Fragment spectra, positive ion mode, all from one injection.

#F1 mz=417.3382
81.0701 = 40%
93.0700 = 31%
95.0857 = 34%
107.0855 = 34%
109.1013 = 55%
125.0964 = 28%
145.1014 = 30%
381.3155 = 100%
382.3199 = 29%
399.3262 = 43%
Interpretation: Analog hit: Deoxycholic acid | CC(CCC(=O)O)C1CCC2C3CCC4CC(O)CCC4(C)C3CC(O)C12C | [M+H-H2O]+ | delta +42.0470 | +C3H6. That gives C27H45O3+. Treat the relationship as a lead only. Elutes at 3.4 min.
Peaks: 81.0701: C6H9+ | 93.0700: C7H9+ | 95.0857: C7H11+ | 107.0855: C8H11+ | 109.1013: C8H13+ | 145.1014: C11H13+ | 381.3155: C27H41O+ (loss of 2 H2O) | 399.3262: C27H43O2+ (loss of H2O)

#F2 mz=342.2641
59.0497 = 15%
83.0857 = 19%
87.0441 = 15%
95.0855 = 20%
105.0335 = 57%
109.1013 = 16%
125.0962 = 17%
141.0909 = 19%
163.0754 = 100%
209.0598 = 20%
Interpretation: Ion formula C19H36NO4+; adduct and structure open. (p = 0.93). Elutes at 3.5 min.
Peaks: 59.0497: C3H7O+ | 83.0857: C6H11+ | 87.0441: C4H7O2+ | 95.0855: C7H11+ | 105.0335: C7H5O+ | 109.1013: C8H13+ | 125.0962: C8H13O+ | 141.0909: C8H13O2+ | 163.0754: C10H11O2+ (loss of C9H25NO2)

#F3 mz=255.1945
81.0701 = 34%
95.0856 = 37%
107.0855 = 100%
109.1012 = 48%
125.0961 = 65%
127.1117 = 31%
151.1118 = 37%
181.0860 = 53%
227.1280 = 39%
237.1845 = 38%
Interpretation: Ion C15H27O3+, likely [M+H]+ of C15H26O3; structure open. (p = 0.94). Elutes at 3.5 min.
Peaks: 81.0701: C6H9+ (loss of C9H18O3) | 95.0856: C7H11+ (loss of C8H16O3) | 107.0855: C8H11+ (loss of C7H16O3) | 109.1012: C8H13+ (loss of C7H14O3) | 125.0961: C8H13O+ (loss of C7H14O2) | 127.1117: C8H15O+ (loss of C7H12O2) | 151.1118: C10H15O+ (loss of C5H12O2) | 237.1845: C15H25O2+ (loss of H2O)

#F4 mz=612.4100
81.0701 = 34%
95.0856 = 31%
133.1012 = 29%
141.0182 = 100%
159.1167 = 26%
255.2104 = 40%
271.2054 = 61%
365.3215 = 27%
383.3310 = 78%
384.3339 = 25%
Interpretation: Ion C33H58NO9+, likely [M+NH4]+ of C33H54O9; structure open. (p = 0.98). Elutes at 3.7 min.
Peaks: 81.0701: C6H9+ | 95.0856: C7H11+ | 133.1012: C10H13+ | 141.0182: C6H5O4+ | 159.1167: C12H15+ | 255.2104: C19H27+ | 271.2054: C19H27O+ | 383.3310: C27H43O+

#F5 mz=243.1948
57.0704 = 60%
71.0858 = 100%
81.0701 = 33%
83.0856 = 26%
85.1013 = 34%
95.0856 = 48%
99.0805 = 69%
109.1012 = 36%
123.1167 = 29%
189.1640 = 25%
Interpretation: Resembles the [M+H-H2O]+ spectrum of FA 18:1;O2 (m/z 297.2424); the precursor differs by -C4H6. Ion formula C14H27O3+. The link is tentative. Elutes at 3.8 min.
Peaks: 57.0704: C4H9+ (loss of C10H18O3) | 71.0858: C5H11+ (loss of C9H16O3) | 81.0701: C6H9+ (loss of C8H18O3) | 83.0856: C6H11+ (loss of C8H16O3) | 85.1013: C6H13+ (loss of C8H14O3) | 95.0856: C7H11+ (loss of C7H16O3) | 99.0805: C6H11O+ (loss of C8H16O2) | 109.1012: C8H13+ (loss of C6H14O3) | 123.1167: C9H15+ (loss of C5H12O3) | 189.1640: C14H21+ (loss of 3 H2O)

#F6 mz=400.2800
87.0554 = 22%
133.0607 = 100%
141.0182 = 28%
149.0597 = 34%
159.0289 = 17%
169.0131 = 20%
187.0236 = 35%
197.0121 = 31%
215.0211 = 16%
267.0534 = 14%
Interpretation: Ion C20H38N3O5+, likely [M+H]+ of C20H37N3O5; structure open. Class: Carboxylic acids and derivatives. (p = 0.93). Elutes at 3.8 min.
Peaks: 87.0554: C3H7N2O+ | 133.0607: C4H9N2O3+ | 141.0182: C6H5O4+ | 149.0597: C9H9O2+ | 159.0289: C6H7O5+ | 169.0131: C7H5O5+
Ranked candidates for C20H37N3O5 [M+H]+: CCCCCCCCCCCCCC(=O)NCC(=O)NC(CC(N)=O)C(=O)O, p=44% | not listed, p=56%

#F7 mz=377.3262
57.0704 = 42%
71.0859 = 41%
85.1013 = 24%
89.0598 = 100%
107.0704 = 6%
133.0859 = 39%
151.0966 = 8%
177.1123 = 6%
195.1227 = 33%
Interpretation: Ion formula C21H45O5+; adduct and structure open. Class: Organooxygen compounds. (p = 1.00). Elutes at 4.8 min.
Peaks: 57.0704: C4H9+ | 71.0859: C5H11+ | 85.1013: C6H13+ | 107.0704: C4H11O3+ | 151.0966: C6H15O4+ | 195.1227: C8H19O5+ (loss of C13H26)

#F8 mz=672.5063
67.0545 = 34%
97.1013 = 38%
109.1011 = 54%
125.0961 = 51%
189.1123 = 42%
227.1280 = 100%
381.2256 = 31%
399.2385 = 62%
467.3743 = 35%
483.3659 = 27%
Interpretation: Ion formula C37H70NO9+; adduct and structure open. Class: Glycerolipids. (p = 0.97). Elutes at 5.7 min.
Peaks: 67.0545: C5H7+ | 97.1013: C7H13+ | 109.1011: C8H13+ | 125.0961: C8H13O+ | 189.1123: C9H17O4+ | 227.1280: C12H19O4+ | 399.2385: C21H35O7+ | 467.3743: C28H51O5+ | 483.3659: C28H51O6+ (loss of C9H19NO3)

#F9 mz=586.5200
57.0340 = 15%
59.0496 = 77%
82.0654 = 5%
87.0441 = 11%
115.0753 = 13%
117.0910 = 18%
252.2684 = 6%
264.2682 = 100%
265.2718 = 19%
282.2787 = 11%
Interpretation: Ion C38H68NO3+, likely [M+H]+ of C38H67NO3; structure open. (p = 0.91). Elutes at 6.4 min.
Peaks: 57.0340: C3H5O+ | 59.0496: C3H7O+ | 82.0654: C5H8N+ | 87.0441: C4H7O2+ | 115.0753: C6H11O2+ | 117.0910: C6H13O2+ | 252.2684: C17H34N+ | 264.2682: C18H34N+ | 282.2787: C18H36NO+

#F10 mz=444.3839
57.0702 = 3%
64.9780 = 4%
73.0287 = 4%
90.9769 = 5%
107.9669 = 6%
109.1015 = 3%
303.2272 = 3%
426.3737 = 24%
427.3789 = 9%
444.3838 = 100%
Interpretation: Ion formula C29H50NO2+; adduct and structure open. (p = 0.94). Elutes at 6.8 min.
Peaks: 57.0702: C4H9+ | 73.0287: C3H5O2+ | 109.1015: C8H13+ | 426.3737: C29H48NO+ (loss of H2O) | 444.3838: C29H50NO2+ (precursor)

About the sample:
Sample origin: Homo sapiens
MS platform: Q Exactive
Extract: ethanol-water (9:1)
Time: day 6
Material: feces
Method: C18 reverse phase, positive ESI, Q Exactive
